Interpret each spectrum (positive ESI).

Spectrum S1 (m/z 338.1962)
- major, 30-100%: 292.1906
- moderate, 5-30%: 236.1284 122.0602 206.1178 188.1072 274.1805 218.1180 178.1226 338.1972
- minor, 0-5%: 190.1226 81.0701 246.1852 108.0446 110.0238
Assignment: Ion C18H28NO5+, likely [M+H]+ of C18H27NO5; structure open. Confidence 0.90. Observed at 10.6 min.
Assigned peaks: 338.1972 precursor | 292.1906 C17H26NO3+ (CH2O2 lost) | 274.1805 C17H24NO2+ (CH2O2 + H2O lost) | 246.1852 C16H24NO+ (C2H4O4 lost) | 236.1284 C13H18NO3+ (C5H10O2 lost) | 218.1180 C13H16NO2+ (C5H12O3 lost) | 206.1178 C12H16NO2+ (C6H12O3 lost) | 190.1226 C12H16NO+ (C6H12O4 lost) | 188.1072 C12H14NO+ (C6H14O4 lost) | 178.1226 C11H16NO+ (C7H12O4 lost) | 122.0602 C7H8NO+ | 110.0238 C5H4NO2+ | 108.0446 C6H6NO+ | 81.0701 C6H9+

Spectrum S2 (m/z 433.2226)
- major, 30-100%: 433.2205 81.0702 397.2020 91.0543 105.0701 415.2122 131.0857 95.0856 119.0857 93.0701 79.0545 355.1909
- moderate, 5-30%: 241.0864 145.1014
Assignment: Composition C24H33O7+; not identified further. Confidence 1.00. Observed at 10.6 min.
Assigned peaks: 433.2205 precursor | 415.2122 C24H31O6+ (H2O lost) | 397.2020 C24H29O5+ (2 H2O lost) | 355.1909 C22H27O4+ (C2H6O3 lost) | 241.0864 C15H13O3+ (C9H20O4 lost) | 145.1014 C11H13+ | 131.0857 C10H11+ | 119.0857 C9H11+ | 105.0701 C8H9+ | 95.0856 C7H11+ | 93.0701 C7H9+ | 91.0543 C7H7+ | 81.0702 C6H9+ | 79.0545 C6H7+

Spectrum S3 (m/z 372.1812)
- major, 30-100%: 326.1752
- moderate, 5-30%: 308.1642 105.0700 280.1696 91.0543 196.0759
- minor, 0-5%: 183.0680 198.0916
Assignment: Ion C21H26NO5+, likely [M+H]+ of C21H25NO5; structure open. Confidence 0.84. Observed at 10.6 min.
Assigned peaks: 326.1752 C20H24NO3+ (CH2O2 lost) | 308.1642 C20H22NO2+ (CH2O2 + H2O lost) | 280.1696 C19H22NO+ (C2H4O4 lost) | 198.0916 C13H12NO+ (C8H14O4 lost) | 196.0759 C13H10NO+ (C8H16O4 lost) | 105.0700 C8H9+ | 91.0543 C7H7+

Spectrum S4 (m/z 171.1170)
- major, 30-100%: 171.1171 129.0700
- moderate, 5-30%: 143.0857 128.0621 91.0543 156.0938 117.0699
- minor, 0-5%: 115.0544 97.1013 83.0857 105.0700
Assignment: Composition C13H15+; not identified further. Confidence 0.99. Observed at 10.6 min.
Assigned peaks: 171.1171 precursor | 156.0938 C12H12+• | 143.0857 C11H11+ (C2H4 lost) | 129.0700 C10H9+ (C3H6 lost) | 128.0621 C10H8+• | 117.0699 C9H9+ (C4H6 lost) | 115.0544 C9H7+ (C4H8 lost) | 105.0700 C8H9+ (C5H6 lost) | 91.0543 C7H7+ (C6H8 lost) | 83.0857 C6H11+ (C7H4 lost)

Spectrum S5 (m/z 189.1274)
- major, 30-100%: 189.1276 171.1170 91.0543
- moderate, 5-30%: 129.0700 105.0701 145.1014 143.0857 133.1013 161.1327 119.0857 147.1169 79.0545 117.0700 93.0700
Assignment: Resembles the [M+H-2H2O]+ spectrum of Dihydrojasmonic Acid (CCCCCC1C(=O)CCC1CC(=O)O, m/z 177.1274); the precursor differs by +C. Ion formula C13H17O+. The formula is firmer than the structure. Observed at 10.6 min.
Assigned peaks: 189.1276 precursor | 171.1170 C13H15+ (H2O lost) | 161.1327 C12H17+ (CO lost) | 147.1169 C11H15+ (C2H2O lost) | 145.1014 C11H13+ (C2H4O lost) | 143.0857 C11H11+ (C2H6O lost) | 133.1013 C10H13+ (C3H4O lost) | 129.0700 C10H9+ (C3H8O lost) | 119.0857 C9H11+ (C4H6O lost) | 117.0700 C9H9+ (C4H8O lost) | 105.0701 C8H9+ (C5H8O lost) | 93.0700 C7H9+ (C6H8O lost) | 91.0543 C7H7+ (C6H10O lost) | 79.0545 C6H7+ (C7H10O lost)

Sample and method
Organism listed for the study: Solanum lycopersicum
Instrument: Q Exactive
Study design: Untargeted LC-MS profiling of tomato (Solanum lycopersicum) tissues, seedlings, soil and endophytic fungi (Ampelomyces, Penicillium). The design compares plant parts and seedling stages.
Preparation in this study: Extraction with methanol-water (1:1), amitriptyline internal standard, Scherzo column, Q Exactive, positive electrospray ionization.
This injection: material: soil; extract: methanol-water (1:1); method: Scherzo column, positive ESI, Q Exactive
Dataset: Tomato Endophyte Positive Mode
Tags: Tomato, Endophyte
